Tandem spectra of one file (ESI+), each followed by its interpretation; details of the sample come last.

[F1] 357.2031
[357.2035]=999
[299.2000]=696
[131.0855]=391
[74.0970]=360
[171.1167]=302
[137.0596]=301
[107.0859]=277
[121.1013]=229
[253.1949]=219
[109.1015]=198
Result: Ion C20H30NaO4+, likely [M+Na]+ of C20H30O4; structure open. Eluted at 7.4 min.
Peak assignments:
  107.0859 C8H11+
  109.1015 C8H13+
  137.0596 C8H9O2+
  253.1949 C19H25+
  299.2000 C20H27O2+
  357.2035 C20H30NaO4+ precursor

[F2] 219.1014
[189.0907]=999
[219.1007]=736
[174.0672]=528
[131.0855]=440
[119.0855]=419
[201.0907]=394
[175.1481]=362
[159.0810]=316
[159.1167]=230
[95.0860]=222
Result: The ion is C13H15O3+. Eluted at 7.4 min.
Peak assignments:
  95.0860 C7H11+
  119.0855 C9H11+
  159.0810 C11H11O+
  174.0672 C11H10O2+•
  189.0907 C12H13O2+
  201.0907 C13H13O2+
  219.1007 C13H15O3+ precursor

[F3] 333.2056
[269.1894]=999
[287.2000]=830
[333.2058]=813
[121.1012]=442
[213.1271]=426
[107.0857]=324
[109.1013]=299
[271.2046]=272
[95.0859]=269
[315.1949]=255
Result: Ion C20H29O4+, likely [M+H]+ of C20H28O4; structure open. Eluted at 7.4 min.
Peak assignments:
  95.0859 C7H11+
  107.0857 C8H11+
  109.1013 C8H13+
  213.1271 C15H17O+
  269.1894 C19H25O+
  287.2000 C19H27O2+
  315.1949 C20H27O3+
  333.2058 C20H29O4+ precursor

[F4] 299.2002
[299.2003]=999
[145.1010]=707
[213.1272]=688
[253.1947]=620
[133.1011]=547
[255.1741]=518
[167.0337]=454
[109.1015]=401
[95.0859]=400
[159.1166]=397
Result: The ion is C20H27O2+. Eluted at 7.4 min.
Peak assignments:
  95.0859 C7H11+
  109.1015 C8H13+
  213.1272 C15H17O+
  253.1947 C19H25+
  255.1741 C18H23O+
  299.2003 C20H27O2+ precursor

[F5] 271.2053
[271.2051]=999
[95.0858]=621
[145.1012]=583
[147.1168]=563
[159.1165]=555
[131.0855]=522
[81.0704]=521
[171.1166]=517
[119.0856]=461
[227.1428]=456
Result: The ion is C19H27O+. Class: Steroids and steroid derivatives. Eluted at 7.4 min.
Peak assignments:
  81.0704 C6H9+
  95.0858 C7H11+
  119.0856 C9H11+
  227.1428 C16H19O+
  271.2051 C19H27O+ precursor

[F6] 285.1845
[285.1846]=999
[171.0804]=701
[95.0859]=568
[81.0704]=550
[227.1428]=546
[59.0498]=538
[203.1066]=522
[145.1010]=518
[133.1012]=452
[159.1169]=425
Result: The ion is C19H25O2+. Eluted at 7.4 min.
Peak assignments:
  59.0498 C3H7O+
  81.0704 C6H9+
  95.0859 C7H11+
  171.0804 C12H11O+
  203.1066 C13H15O2+
  227.1428 C16H19O+
  285.1846 C19H25O2+ precursor

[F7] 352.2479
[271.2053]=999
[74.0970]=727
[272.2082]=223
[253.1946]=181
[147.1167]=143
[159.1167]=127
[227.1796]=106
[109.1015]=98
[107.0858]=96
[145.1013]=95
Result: The ion is C20H34NO4+. Eluted at 7.4 min.
Peak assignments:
  107.0858 C8H11+
  109.1015 C8H13+
  227.1796 C17H23+
  253.1946 C19H25+
  271.2053 C19H27O+

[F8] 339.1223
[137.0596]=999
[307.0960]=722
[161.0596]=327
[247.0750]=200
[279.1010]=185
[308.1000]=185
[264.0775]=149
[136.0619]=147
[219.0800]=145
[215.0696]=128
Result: The ion is C20H19O5+. Eluted at 7.5 min.
Peak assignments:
  137.0596 C8H9O2+
  161.0596 C10H9O2+
  215.0696 C13H11O3+
  219.0800 C16H11O+
  247.0750 C17H11O2+
  264.0775 C17H12O3+•
  279.1010 C18H15O3+
  307.0960 C19H15O4+

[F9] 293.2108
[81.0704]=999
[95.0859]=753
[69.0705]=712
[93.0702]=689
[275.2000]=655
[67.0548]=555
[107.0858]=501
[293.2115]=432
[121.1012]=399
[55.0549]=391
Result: The ion is C18H29O3+. Class: Fatty Acyls. Eluted at 7.5 min.
Peak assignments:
  55.0549 C4H7+
  67.0548 C5H7+
  69.0705 C5H9+
  81.0704 C6H9+
  93.0702 C7H9+
  95.0859 C7H11+
  107.0858 C8H11+
  275.2000 C18H27O2+
  293.2115 C18H29O3+ precursor

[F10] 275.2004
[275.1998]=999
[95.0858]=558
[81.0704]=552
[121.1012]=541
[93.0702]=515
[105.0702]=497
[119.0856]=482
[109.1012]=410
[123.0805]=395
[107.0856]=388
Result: The ion is C18H27O2+. Eluted at 7.5 min.
Peak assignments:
  81.0704 C6H9+
  93.0702 C7H9+
  95.0858 C7H11+
  105.0702 C8H9+
  107.0856 C8H11+
  109.1012 C8H13+
  119.0856 C9H11+
  123.0805 C8H11O+
  275.1998 C18H27O2+ precursor

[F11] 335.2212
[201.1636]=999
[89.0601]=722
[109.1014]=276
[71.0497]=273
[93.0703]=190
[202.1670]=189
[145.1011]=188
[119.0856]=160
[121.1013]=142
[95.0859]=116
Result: Ion C20H31O4+, likely [M+H]+ of C20H30O4; structure open. Eluted at 7.5 min.
Possible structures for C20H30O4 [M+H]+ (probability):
  CC(C)C1(O)C=C2C(=O)CC3C(C)(C(=O)O)CCCC3(C)C2CC1 (8%)
  CC1(C(=O)O)CCCC2(C)C3CC4OC(C)(C)C4(O)C=C3CCC12 (4%)
  other (88%)
Peak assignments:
  71.0497 C4H7O+
  93.0703 C7H9+
  95.0859 C7H11+
  109.1014 C8H13+
  119.0856 C9H11+
  201.1636 C15H21+

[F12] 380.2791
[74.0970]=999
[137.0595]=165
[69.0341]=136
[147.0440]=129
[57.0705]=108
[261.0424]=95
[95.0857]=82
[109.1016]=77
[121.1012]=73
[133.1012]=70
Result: The ion is C22H38NO4+. Eluted at 7.5 min.
Peak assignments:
  57.0705 C4H9+
  69.0341 C4H5O+
  74.0970 C4H12N+
  95.0857 C7H11+
  109.1016 C8H13+
  137.0595 C8H9O2+
  147.0440 C9H7O2+

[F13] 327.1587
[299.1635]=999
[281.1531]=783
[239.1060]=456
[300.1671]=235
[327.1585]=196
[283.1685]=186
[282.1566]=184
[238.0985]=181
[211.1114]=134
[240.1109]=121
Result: The ion is C20H23O4+. Eluted at 7.5 min.
Possible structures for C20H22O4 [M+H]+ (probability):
  triptonolide, CC(C)c1ccc2c(c1O)C(=O)CC1C3=C(CCC21C)C(=O)OC3 (24%)
  CC(C)C1=CC2=CC3OC(=O)C4(C)CCC=C(C2=C(O)C1=O)C34C (11%)
  CC(C)c1cc2c(cc1O)C1(C)CCCC3(C)C(=O)OC(=C31)C2=O (9%)
  Triptoquinonide, CC(C)C1=CC(=O)C2=C(CCC3C4=C(CCC23C)C(=O)OC4)C1=O (5%)
  other (51%)
Peak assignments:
  211.1114 C15H15O+
  238.0985 C16H14O2+•
  239.1060 C16H15O2+
  281.1531 C19H21O2+
  283.1685 C19H23O2+
  299.1635 C19H23O3+
  327.1585 C20H23O4+ precursor

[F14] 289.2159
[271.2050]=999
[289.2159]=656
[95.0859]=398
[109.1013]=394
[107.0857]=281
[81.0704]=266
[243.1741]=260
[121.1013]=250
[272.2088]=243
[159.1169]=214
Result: The ion is C19H29O2+. Eluted at 7.5 min.
Peak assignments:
  81.0704 C6H9+
  95.0859 C7H11+
  107.0857 C8H11+
  109.1013 C8H13+
  243.1741 C17H23O+
  271.2050 C19H27O+
  289.2159 C19H29O2+ precursor

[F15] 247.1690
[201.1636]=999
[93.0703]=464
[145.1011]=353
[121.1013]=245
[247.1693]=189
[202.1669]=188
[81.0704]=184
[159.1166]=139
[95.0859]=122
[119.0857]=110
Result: Ion C16H23O2+, likely [M+H]+ of C16H22O2; structure open. Eluted at 7.5 min.
Peak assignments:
  81.0704 C6H9+
  93.0703 C7H9+
  95.0859 C7H11+
  119.0857 C9H11+
  201.1636 C15H21+
  247.1693 C16H23O2+ precursor

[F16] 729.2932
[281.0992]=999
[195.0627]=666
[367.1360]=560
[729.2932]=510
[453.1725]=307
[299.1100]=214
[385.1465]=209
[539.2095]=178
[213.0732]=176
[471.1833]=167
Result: Ion C32H50NaO17+, likely [M+Na]+ of C32H50O17; structure open. Class: Carboxylic acids and derivatives. Eluted at 7.5 min.
Possible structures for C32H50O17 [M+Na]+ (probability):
  CC(O)CC(=O)OC(C)CC(=O)OC(C)CC(=O)OC(C)CC(=O)OC(C)CC(=O)OC(C)CC(=O)OC(C)CC(=O)OC(C)CC(=O)O (in silico) (23%)
  other (77%)
Peak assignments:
  195.0627 C8H12NaO4+
  213.0732 C8H14NaO5+
  281.0992 C12H18NaO6+
  299.1100 C12H20NaO7+
  367.1360 C16H24NaO8+
  385.1465 C16H26NaO9+
  453.1725 C20H30NaO10+
  471.1833 C20H32NaO11+
  539.2095 C24H36NaO12+
  729.2932 C32H50NaO17+ precursor

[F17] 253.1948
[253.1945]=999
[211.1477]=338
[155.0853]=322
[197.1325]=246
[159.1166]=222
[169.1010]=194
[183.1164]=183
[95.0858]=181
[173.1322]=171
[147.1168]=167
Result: The ion is C19H25+. Eluted at 7.5 min.
Peak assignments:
  95.0858 C7H11+
  155.0853 C12H11+
  169.1010 C13H13+
  183.1164 C14H15+
  197.1325 C15H17+
  211.1477 C16H19+
  253.1945 C19H25+ precursor

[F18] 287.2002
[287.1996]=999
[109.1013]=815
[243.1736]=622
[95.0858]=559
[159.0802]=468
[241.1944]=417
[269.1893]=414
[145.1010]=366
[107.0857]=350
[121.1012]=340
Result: The ion is C19H27O2+. Eluted at 7.5 min.
Peak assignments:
  95.0858 C7H11+
  107.0857 C8H11+
  109.1013 C8H13+
  159.0802 C11H11O+
  241.1944 C18H25+
  243.1736 C17H23O+
  269.1893 C19H25O+
  287.1996 C19H27O2+ precursor

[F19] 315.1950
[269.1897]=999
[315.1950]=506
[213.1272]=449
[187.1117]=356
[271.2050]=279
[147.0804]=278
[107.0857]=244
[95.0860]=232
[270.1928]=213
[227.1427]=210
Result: The ion is C20H27O3+. Eluted at 7.5 min.
Peak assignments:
  95.0860 C7H11+
  107.0857 C8H11+
  147.0804 C10H11O+
  187.1117 C13H15O+
  213.1272 C15H17O+
  227.1427 C16H19O+
  269.1897 C19H25O+
  271.2050 C19H27O+
  315.1950 C20H27O3+ precursor

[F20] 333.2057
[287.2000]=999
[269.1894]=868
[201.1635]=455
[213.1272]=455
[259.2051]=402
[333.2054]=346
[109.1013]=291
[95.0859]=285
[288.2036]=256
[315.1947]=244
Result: Ion C20H29O4+, likely [M+H]+ of C20H28O4; structure open. Eluted at 7.6 min.
Peak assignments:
  95.0859 C7H11+
  109.1013 C8H13+
  201.1635 C15H21+
  213.1272 C15H17O+
  259.2051 C18H27O+
  269.1894 C19H25O+
  287.2000 C19H27O2+
  315.1947 C20H27O3+
  333.2054 C20H29O4+ precursor

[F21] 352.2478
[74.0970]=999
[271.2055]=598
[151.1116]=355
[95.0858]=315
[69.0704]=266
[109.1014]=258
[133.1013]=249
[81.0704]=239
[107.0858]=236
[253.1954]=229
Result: The ion is C20H34NO4+. Eluted at 7.6 min.
Peak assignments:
  69.0704 C5H9+
  81.0704 C6H9+
  95.0858 C7H11+
  107.0858 C8H11+
  109.1014 C8H13+
  151.1116 C10H15O+
  253.1954 C19H25+
  271.2055 C19H27O+

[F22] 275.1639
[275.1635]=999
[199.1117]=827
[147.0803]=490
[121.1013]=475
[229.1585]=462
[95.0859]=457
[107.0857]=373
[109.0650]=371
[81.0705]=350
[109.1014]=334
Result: Ion C17H23O3+, likely [M+H]+ of C17H22O3; structure open. Eluted at 7.6 min.
Possible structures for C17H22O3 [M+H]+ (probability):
  Podocarpic acid, CC1(C(=O)O)CCCC2(C)c3cc(O)ccc3CCC12 (23%)
  13-Hydroxy-8,11,13-podocarpatrien-18-oic acid, CC1(C(=O)O)CCCC2(C)c3ccc(O)cc3CCC12 (4%)
  other (73%)
Peak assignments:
  81.0705 C6H9+
  95.0859 C7H11+
  107.0857 C8H11+
  109.0650 C7H9O+
  109.1014 C8H13+
  147.0803 C10H11O+
  199.1117 C14H15O+
  229.1585 C16H21O+
  275.1635 C17H23O3+ precursor

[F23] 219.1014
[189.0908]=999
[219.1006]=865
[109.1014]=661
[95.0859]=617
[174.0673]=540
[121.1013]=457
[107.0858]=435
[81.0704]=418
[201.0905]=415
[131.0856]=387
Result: The ion is C13H15O3+. Eluted at 7.6 min.
Peak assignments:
  81.0704 C6H9+
  95.0859 C7H11+
  107.0858 C8H11+
  174.0673 C11H10O2+•
  189.0908 C12H13O2+
  201.0905 C13H13O2+
  219.1006 C13H15O3+ precursor

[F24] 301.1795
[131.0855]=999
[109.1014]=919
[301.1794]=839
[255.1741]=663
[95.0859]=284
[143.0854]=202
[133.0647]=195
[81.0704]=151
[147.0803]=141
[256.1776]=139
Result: The ion is C19H25O3+. Class: Prenol lipids. Eluted at 7.6 min.
Peak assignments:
  81.0704 C6H9+
  95.0859 C7H11+
  109.1014 C8H13+
  133.0647 C9H9O+
  143.0854 C11H11+
  147.0803 C10H11O+
  255.1741 C18H23O+
  301.1794 C19H25O3+ precursor

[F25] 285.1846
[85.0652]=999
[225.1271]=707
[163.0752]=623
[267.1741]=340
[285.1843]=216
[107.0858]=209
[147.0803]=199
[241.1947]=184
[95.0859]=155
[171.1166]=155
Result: The ion is C19H25O2+. Eluted at 7.6 min.
Peak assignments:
  85.0652 C5H9O+
  95.0859 C7H11+
  107.0858 C8H11+
  147.0803 C10H11O+
  163.0752 C10H11O2+
  225.1271 C16H17O+
  241.1947 C18H25+
  267.1741 C19H23O+
  285.1843 C19H25O2+ precursor

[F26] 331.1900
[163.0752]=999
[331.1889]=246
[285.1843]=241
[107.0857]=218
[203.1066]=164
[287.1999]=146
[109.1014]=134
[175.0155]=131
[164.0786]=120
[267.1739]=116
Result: The ion is C20H27O4+. Eluted at 7.6 min.
Peak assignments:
  107.0857 C8H11+
  109.1014 C8H13+
  163.0752 C10H11O2+
  203.1066 C13H15O2+
  267.1739 C19H23O+
  285.1843 C19H25O2+
  287.1999 C19H27O2+
  331.1889 C20H27O4+ precursor

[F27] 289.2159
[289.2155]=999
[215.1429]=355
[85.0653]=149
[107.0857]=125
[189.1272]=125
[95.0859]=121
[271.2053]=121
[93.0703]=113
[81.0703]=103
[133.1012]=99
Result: The ion is C19H29O2+. Eluted at 7.6 min.
Peak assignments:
  81.0703 C6H9+
  85.0653 C5H9O+
  93.0703 C7H9+
  95.0859 C7H11+
  107.0857 C8H11+
  189.1272 C13H17O+
  215.1429 C15H19O+
  271.2053 C19H27O+
  289.2155 C19H29O2+ precursor

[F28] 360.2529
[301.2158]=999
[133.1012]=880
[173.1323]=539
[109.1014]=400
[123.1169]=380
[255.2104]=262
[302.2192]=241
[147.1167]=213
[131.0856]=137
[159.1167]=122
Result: The ion is C22H34NO3+. Class: Prenol lipids. Eluted at 7.6 min.
Peak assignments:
  109.1014 C8H13+
  123.1169 C9H15+
  255.2104 C19H27+
  301.2158 C20H29O2+

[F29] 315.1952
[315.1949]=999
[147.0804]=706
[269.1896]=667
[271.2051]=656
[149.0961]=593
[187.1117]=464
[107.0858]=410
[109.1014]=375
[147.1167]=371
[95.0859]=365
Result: Ion C20H27O3+, likely [M+H]+ of C20H26O3; structure open. Class: Prenol lipids. Eluted at 7.7 min.
Peak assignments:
  95.0859 C7H11+
  107.0858 C8H11+
  109.1014 C8H13+
  147.0804 C10H11O+
  187.1117 C13H15O+
  269.1896 C19H25O+
  271.2051 C19H27O+
  315.1949 C20H27O3+ precursor

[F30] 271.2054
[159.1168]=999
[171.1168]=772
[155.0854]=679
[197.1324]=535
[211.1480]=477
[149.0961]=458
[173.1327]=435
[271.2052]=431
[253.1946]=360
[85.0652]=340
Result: The ion is C19H27O+. Eluted at 7.7 min.
Peak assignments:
  85.0652 C5H9O+
  155.0854 C12H11+
  197.1324 C15H17+
  211.1480 C16H19+
  253.1946 C19H25+
  271.2052 C19H27O+ precursor

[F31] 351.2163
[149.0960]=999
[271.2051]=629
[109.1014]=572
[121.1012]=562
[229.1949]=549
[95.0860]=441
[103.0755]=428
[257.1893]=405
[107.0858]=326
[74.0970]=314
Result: Ion C20H31O5+, likely [M+H]+ of C20H30O5; structure open. Eluted at 7.7 min.
Peak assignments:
  95.0860 C7H11+
  103.0755 C5H11O2+
  107.0858 C8H11+
  109.1014 C8H13+
  229.1949 C17H25+
  257.1893 C18H25O+
  271.2051 C19H27O+

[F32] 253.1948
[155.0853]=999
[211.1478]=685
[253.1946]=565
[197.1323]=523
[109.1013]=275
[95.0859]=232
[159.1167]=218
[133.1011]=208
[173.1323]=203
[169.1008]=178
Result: The ion is C19H25+. Eluted at 7.7 min.
Peak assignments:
  95.0859 C7H11+
  109.1013 C8H13+
  155.0853 C12H11+
  169.1008 C13H13+
  197.1323 C15H17+
  211.1478 C16H19+
  253.1946 C19H25+ precursor

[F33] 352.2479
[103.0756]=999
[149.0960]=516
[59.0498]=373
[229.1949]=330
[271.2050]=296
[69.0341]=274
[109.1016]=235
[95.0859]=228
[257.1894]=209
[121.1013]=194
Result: Ion C20H34NO4+, likely [M+NH4]+ of C20H30O4; structure open. Eluted at 7.7 min.
Possible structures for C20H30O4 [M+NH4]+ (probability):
  COC(=O)C1(C)CCCC2(C)C3CCC4CC3(CCC12)CC(=O)O4 (7%)
  Agathic acid, C=C1CCC2C(C)(C(=O)O)CCCC2(C)C1CCC(C)=CC(=O)O (6%)
  CC1(O)C(=O)C23CCC4C(C)(C(=O)O)CCCC4(C)C2CCC1C3 (4%)
  CC(C)C1(O)C=C2C(=O)CC3C(C)(C(=O)O)CCCC3(C)C2CC1 (4%)
  other (79%)
Peak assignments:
  59.0498 C3H7O+
  69.0341 C4H5O+
  95.0859 C7H11+
  103.0756 C5H11O2+
  109.1016 C8H13+
  229.1949 C17H25+
  257.1894 C18H25O+
  271.2050 C19H27O+

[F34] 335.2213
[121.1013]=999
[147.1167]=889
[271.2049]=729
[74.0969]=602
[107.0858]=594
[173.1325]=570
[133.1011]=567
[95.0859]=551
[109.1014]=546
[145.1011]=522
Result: Ion C20H31O4+, likely [M+H]+ of C20H30O4; structure open. Eluted at 7.7 min.
Possible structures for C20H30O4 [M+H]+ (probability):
  C=CC1(C)CC(O)C2(CCC3C(C)(C(=O)O)CCCC3(C)C2=O)C1 (13%)
  CC1(C(=O)O)CCCC2(C)C3CCC4CC3(CCC12)CC4C(=O)O (6%)
  CC(C)C1=CC23CCC4C(C)(C(=O)O)CCCC4(C)C2CC1OO3 (5%)
  CC1C(=O)C23CCC4C(C)(C(=O)O)CCCC4(C)C2(O)CCC1C3 (4%)
  Agathic acid, C=C1CCC2C(C)(C(=O)O)CCCC2(C)C1CCC(C)=CC(=O)O (3%)
  other (69%)
Peak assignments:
  95.0859 C7H11+
  107.0858 C8H11+
  109.1014 C8H13+
  271.2049 C19H27O+

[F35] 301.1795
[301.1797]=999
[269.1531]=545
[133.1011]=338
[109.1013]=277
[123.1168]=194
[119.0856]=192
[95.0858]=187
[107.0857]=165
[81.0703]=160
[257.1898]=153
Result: The ion is C19H25O3+. Eluted at 7.7 min.
Peak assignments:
  81.0703 C6H9+
  95.0858 C7H11+
  107.0857 C8H11+
  109.1013 C8H13+
  119.0856 C9H11+
  123.1168 C9H15+
  257.1898 C18H25O+
  269.1531 C18H21O2+
  301.1797 C19H25O3+ precursor

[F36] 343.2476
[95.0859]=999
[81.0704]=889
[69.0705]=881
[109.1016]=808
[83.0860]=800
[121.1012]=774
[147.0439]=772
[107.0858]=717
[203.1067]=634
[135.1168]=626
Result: The ion is C19H35O5+. Eluted at 7.7 min.
Peak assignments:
  69.0705 C5H9+
  81.0704 C6H9+
  83.0860 C6H11+
  95.0859 C7H11+
  107.0858 C8H11+
  109.1016 C8H13+
  147.0439 C9H7O2+

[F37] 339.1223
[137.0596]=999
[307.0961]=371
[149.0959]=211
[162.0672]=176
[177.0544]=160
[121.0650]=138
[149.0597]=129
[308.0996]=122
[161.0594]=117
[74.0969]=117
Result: The ion is C20H19O5+. Eluted at 7.7 min.
Peak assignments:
  121.0650 C8H9O+
  137.0596 C8H9O2+
  149.0597 C9H9O2+
  161.0594 C10H9O2+
  162.0672 C10H10O2+•
  177.0544 C10H9O3+
  307.0961 C19H15O4+

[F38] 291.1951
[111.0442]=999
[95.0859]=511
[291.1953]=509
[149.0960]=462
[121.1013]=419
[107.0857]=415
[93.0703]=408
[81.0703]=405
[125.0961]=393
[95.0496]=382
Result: The ion is C18H27O3+. Eluted at 7.7 min.
Peak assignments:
  81.0703 C6H9+
  93.0703 C7H9+
  95.0496 C6H7O+
  95.0859 C7H11+
  107.0857 C8H11+
  111.0442 C6H7O2+
  125.0961 C8H13O+
  291.1953 C18H27O3+ precursor

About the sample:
Source given for the study: environmental samples
Mass spectrometer: Q Exactive HF
Preparation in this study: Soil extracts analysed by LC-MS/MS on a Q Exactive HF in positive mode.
Run details: material: forest soil; setting: forest; method: positive mode LC-MS/MS, Q Exactive HF
Title: Tuebingen Forest Soil Meta-Metabolome
